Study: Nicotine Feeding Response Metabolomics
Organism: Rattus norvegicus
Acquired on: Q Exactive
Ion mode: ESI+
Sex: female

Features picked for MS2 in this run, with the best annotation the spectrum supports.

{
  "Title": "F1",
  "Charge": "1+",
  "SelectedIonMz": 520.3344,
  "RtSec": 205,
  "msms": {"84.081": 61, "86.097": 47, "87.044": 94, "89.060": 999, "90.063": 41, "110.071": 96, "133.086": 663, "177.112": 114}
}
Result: Composition C22H50NO12+; not identified further. Likely class: Organooxygen compounds. Estimated probability 0.98.
Peak assignments: 87.044: C4H7O2+; 89.060: C4H9O2+; 133.086: C6H13O3+; 177.112: C8H17O4+

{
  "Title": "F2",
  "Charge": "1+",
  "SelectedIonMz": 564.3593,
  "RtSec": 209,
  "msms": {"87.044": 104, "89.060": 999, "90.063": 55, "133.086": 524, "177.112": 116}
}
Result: C24H50O13, [M+NH4]+: dodecaethylene glycol or an isomer (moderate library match). OCCOCCOCCOCCOCCOCCOCCOCCOCCOCCOCCOCCO. Belongs to Organic oxygen compounds > Organooxygen compounds.
Peak assignments: 87.044: C4H7O2+; 89.060: C4H9O2+; 133.086: C6H13O3+; 177.112: C8H17O4+

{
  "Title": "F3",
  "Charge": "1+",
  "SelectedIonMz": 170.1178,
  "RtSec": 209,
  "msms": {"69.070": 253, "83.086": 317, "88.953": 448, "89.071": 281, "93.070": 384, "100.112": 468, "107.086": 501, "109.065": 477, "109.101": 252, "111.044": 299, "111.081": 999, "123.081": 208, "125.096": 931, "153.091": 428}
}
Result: Composition C9H16NO2+; not identified further. Estimated probability 0.97.
Peak assignments: 69.070: C5H9+; 83.086: C6H11+ (C3H5NO2 lost); 93.070: C7H9+ (C2H7NO2 lost); 100.112: C6H14N+ (C3H2O2 lost); 107.086: C8H11+ (CH5NO2 lost); 109.065: C7H9O+ (C2H7NO lost); 109.101: C8H13+ (CH3NO2 lost); 111.044: C6H7O2+ (C3H9N lost); 111.081: C7H11O+ (C2H5NO lost); 123.081: C8H11O+ (CH5NO lost); 125.096: C8H13O+ (CH3NO lost); 153.091: C9H13O2+ (NH3 lost)

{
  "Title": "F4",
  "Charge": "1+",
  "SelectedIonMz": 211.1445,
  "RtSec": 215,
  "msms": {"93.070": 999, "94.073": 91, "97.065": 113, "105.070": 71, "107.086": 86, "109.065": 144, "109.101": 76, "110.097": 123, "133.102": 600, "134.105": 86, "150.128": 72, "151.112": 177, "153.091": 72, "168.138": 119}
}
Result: Composition C11H19N2O2+; not identified further. Estimated probability 0.99.
Peak assignments: 93.070: C7H9+; 97.065: C6H9O+; 105.070: C8H9+; 107.086: C8H11+; 109.065: C7H9O+; 109.101: C8H13+; 110.097: C7H12N+; 133.102: C10H13+ (CH6N2O2 lost); 150.128: C10H16N+ (CH3NO2 lost); 151.112: C10H15O+ (CH4N2O lost); 153.091: C9H13O2+ (C2H6N2 lost); 168.138: C10H18NO+ (HNCO lost)

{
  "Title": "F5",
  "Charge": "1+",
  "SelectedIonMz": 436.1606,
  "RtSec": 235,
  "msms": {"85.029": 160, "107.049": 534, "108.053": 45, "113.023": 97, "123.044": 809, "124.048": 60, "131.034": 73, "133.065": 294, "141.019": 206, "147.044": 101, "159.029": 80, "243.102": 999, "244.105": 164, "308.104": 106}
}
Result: Ion C21H26NO9+, likely [M+NH4]+ of C21H22O9; structure open. Likely class: Isoflavonoids. Estimated probability 0.99.
Structure candidates for C21H22O9 [M+NH4]+, most likely first: 0.27 Equol 7-O-glucuronide, O=C(O)C1OC(Oc2ccc3c(c2)OCC(c2ccc(O)cc2)C3)C(O)C(O)C1O; 0.09 Equol 4'-O-glucuronide, O=C(O)C1OC(Oc2ccc(C3COc4cc(O)ccc4C3)cc2)C(O)C(O)C1O; 0.64 none of these
Peak assignments: 85.029: C4H5O2+; 107.049: C7H7O+; 113.023: C5H5O3+; 123.044: C7H7O2+; 131.034: C5H7O4+; 133.065: C9H9O+; 141.019: C6H5O4+; 147.044: C9H7O2+; 159.029: C6H7O5+; 243.102: C15H15O3+; 308.104: C19H16O4+•

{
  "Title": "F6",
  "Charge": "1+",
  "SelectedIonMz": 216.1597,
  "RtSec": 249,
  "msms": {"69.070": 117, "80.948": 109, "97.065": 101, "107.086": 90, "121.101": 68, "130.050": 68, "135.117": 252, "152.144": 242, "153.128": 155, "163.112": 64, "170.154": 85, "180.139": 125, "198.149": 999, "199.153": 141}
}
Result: Ion C11H22NO3+, likely [M+H]+ of C11H21NO3; structure open. Estimated probability 0.97.
Structure candidates for C11H21NO3 [M+H]+, most likely first: 0.19 11-amino-11-oxoundecanoic acid, NC(=O)CCCCCCCCCC(=O)O (in silico); 0.03 11-amino-2-oxoundecanoic acid, NCCCCCCCCCC(=O)C(=O)O; 0.78 none of these
Peak assignments: 69.070: C5H9+; 97.065: C6H9O+; 107.086: C8H11+; 121.101: C9H13+ (C2H9NO3 lost); 130.050: C5H8NO3+ (C6H14 lost); 135.117: C10H15+ (CH7NO3 lost); 152.144: C10H18N+ (CH2O2 + H2O lost); 153.128: C10H17O+ (CH5NO2 lost); 163.112: C11H15O+ (2 H2O + NH3 lost); 170.154: C10H20NO+ (CH2O2 lost); 180.139: C11H18NO+ (2 H2O lost); 198.149: C11H20NO2+ (H2O lost)

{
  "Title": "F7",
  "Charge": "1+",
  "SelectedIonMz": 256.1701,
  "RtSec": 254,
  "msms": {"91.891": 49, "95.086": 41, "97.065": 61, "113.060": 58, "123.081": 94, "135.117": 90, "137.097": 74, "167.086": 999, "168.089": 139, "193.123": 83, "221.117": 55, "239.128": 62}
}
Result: Composition C17H22NO+; not identified further. Likely class: Benzene and substituted derivatives. Estimated probability 0.97.
Peak assignments: 95.086: C7H11+; 97.065: C6H9O+; 123.081: C8H11O+; 135.117: C10H15+; 137.097: C9H13O+; 167.086: C13H11+ (C4H11NO lost)

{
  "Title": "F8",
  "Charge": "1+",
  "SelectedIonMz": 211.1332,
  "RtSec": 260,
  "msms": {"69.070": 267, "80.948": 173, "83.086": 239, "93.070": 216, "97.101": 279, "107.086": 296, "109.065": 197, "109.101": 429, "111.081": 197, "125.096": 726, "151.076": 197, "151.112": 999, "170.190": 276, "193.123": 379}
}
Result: Composition C12H19O3+; not identified further. Estimated probability 0.99.
Peak assignments: 69.070: C5H9+; 83.086: C6H11+; 93.070: C7H9+; 97.101: C7H13+; 107.086: C8H11+; 109.065: C7H9O+; 109.101: C8H13+; 111.081: C7H11O+; 125.096: C8H13O+ (C4H6O2 lost); 151.076: C9H11O2+ (C3H8O lost); 151.112: C10H15O+ (C2H4O2 lost); 193.123: C12H17O2+ (H2O lost)
